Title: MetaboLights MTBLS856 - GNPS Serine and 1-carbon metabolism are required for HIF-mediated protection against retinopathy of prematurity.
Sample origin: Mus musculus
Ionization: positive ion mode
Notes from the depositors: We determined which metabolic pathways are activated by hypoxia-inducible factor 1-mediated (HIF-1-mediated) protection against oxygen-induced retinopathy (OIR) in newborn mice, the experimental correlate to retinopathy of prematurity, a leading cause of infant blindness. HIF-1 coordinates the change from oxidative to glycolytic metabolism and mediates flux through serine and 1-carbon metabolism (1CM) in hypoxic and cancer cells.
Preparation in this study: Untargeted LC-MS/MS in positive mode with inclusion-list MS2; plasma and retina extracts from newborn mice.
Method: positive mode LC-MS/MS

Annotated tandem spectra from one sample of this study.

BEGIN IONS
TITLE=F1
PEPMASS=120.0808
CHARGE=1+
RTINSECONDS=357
91.0543 33 C7H7+ (loss of CH3N)
93.0700 100 C7H9+ (loss of HCN)
103.0542 319 C8H7+ (loss of NH3)
104.0577 17
120.0808 999 C8H10N+ (precursor)
END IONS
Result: Ion formula C8H10N+; adduct and structure open.

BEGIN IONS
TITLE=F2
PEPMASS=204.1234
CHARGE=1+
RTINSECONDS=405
60.0810 121 C3H10N+
84.0444 95 C4H6NO+
85.0284 999 C4H5O2+
118.0650 33
126.0549 56 C6H8NO2+ (loss of C3H10O2)
138.0550 56 C7H8NO2+ (loss of C2H10O2)
144.0806 64
144.1015 37
145.0499 64 C6H9O4+ (loss of C3H9N)
146.0601 349
159.0919 33
188.0706 188
204.1215 80 C9H18NO4+ (precursor)
END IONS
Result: Ion formula C9H18NO4+; adduct and structure open.

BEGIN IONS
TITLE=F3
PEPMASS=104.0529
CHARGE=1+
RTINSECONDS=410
56.0497 420 C3H6N+ (loss of CH4S)
58.0653 42 C3H8N+ (loss of CH2S)
61.0108 999 C2H5S+ (loss of C2H5N)
END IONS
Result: Ion formula C4H10NS+; adduct and structure open. Possibly formed in the source.

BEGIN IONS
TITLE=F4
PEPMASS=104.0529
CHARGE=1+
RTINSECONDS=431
56.0497 460 C3H6N+ (loss of CH4S)
61.0108 999 C2H5S+ (loss of C2H5N)
END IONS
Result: Ion formula C4H10NS+; adduct and structure open. Possibly formed in the source.

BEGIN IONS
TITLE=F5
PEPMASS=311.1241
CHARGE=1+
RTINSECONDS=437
84.0444 521 C4H6NO+
119.0491 164 C8H7O+
123.0440 326 C7H7O2+
130.0499 137 C5H8NO3+ from *C(=O)CCC(N)C(=O)O
136.0757 999 C8H10NO+ tyrosine immonium
137.0793 43
147.0440 241 C9H7O2+
165.0546 842 C9H9O3+ from *C(Cc1ccc(O)cc1)C(=O)O
166.0583 34
182.0810 106 C9H12NO3+ from *NC(Cc1ccc(O)cc1)C(=O)O
202.0862 168 C12H12NO2+
248.0919 61 C13H14NO4+ (loss of CH5NO2)
END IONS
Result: Putatively Glutamyltyrosine (C14H18N2O6, [M+H]+): NC(CCC(=O)NC(Cc1ccc(O)cc1)C(=O)O)C(=O)O. Compound class: Organic acids and derivatives > Carboxylic acids and derivatives.

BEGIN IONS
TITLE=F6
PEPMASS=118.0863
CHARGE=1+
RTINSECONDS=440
55.0546 42 C4H7+ (loss of CH5NO2)
72.0808 999 C4H10N+ (loss of CH2O2)
74.0966 42 C4H12N+ (loss of CO2)
90.0375 42
91.0543 323
100.1120 241
END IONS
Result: Ion formula C5H12NO2+; adduct and structure open.

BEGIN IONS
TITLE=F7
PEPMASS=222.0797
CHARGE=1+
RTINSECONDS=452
85.0284 518 C4H5O2+
99.0440 107 C5H7O2+
127.0389 115 C6H7O3+ (loss of C2H9NOS)
145.0495 999 C6H9O4+ (loss of C2H7NS)
146.0530 31
205.0535 31
END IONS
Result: Formula only (level 4): C8H15NO4S, [M+H]+.

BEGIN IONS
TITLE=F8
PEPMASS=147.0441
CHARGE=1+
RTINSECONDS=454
74.0235 175
84.0809 53
91.0541 268 C7H7+ (loss of C2O2)
95.0257 59
119.0490 999 C8H7O+ (loss of CO)
120.0526 397
121.0285 184 C7H5O2+ (loss of C2H2)
147.0440 72 C9H7O2+ (precursor)
END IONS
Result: Ion formula C9H7O2+; adduct and structure open. Possibly formed in the source.

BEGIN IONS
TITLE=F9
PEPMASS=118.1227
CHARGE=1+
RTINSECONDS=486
55.0546 48 C4H7+ (loss of C2H9NO)
72.0808 630 C4H10N+ (loss of C2H6O)
74.0963 90 C4H12N+ (loss of C2H4O)
100.1120 579 C6H14N+ (loss of H2O)
118.1225 999 C6H16NO+ (precursor)
END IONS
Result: N,N-Diethylethanolamine, CCN(CC)CCO; C6H15NO, [M+H]+. No standard was run. Likely class: Organonitrogen compounds.
Chance of each structure for C6H15NO [M+H]+: N,N-Diethylethanolamine, CCN(CC)CCO 95% | not listed 5%

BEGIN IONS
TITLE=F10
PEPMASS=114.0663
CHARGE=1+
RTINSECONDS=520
69.0335 19
69.0699 12
72.0444 19 C3H6NO+ (loss of CH2N2)
79.0541 17
86.0712 150 C3H8N3+ (loss of CO)
114.0662 999 C4H8N3O+ (precursor)
END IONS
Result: Likely formula C4H7N3O ([M+H]+, ion C4H8N3O+).
Chance of each structure for C4H7N3O [M+H]+: Creatinine, Cn1cc(O)nc1N 15% | not listed 85%

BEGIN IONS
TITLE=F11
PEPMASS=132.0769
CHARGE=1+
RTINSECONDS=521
87.0552 55 C3H7N2O+ (loss of CH3NO)
90.0549 999 C3H8NO2+ (loss of CH2N2)
132.0765 625 C4H10N3O2+ (precursor)
END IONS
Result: Likely formula C4H9N3O2 ([M+H]+, ion C4H10N3O2+). Likely class: Carboxylic acids and derivatives.
Chance of each structure for C4H9N3O2 [M+H]+: Creatine, CN(CC(=O)O)C(=N)N 21% | 2-carbamimidamidopropanoic acid, CC(NC(=N)N)C(=O)O 3% | not listed 76%

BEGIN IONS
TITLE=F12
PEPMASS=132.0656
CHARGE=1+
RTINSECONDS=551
68.0496 272 C4H6N+ (loss of CH2O2 + H2O)
86.0600 999 C4H8NO+ (loss of CH2O2)
132.0655 270 C5H10NO3+ (precursor)
END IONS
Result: Likely formula C5H9NO3 ([M+H]+, ion C5H10NO3+). Likely class: Carboxylic acids and derivatives.
Chance of each structure for C5H9NO3 [M+H]+: 4-hydroxyproline, O=C(O)C1CC(O)CN1 7% | O=C(O)C(O)CN1CC1 (in silico) 3% | not listed 90%
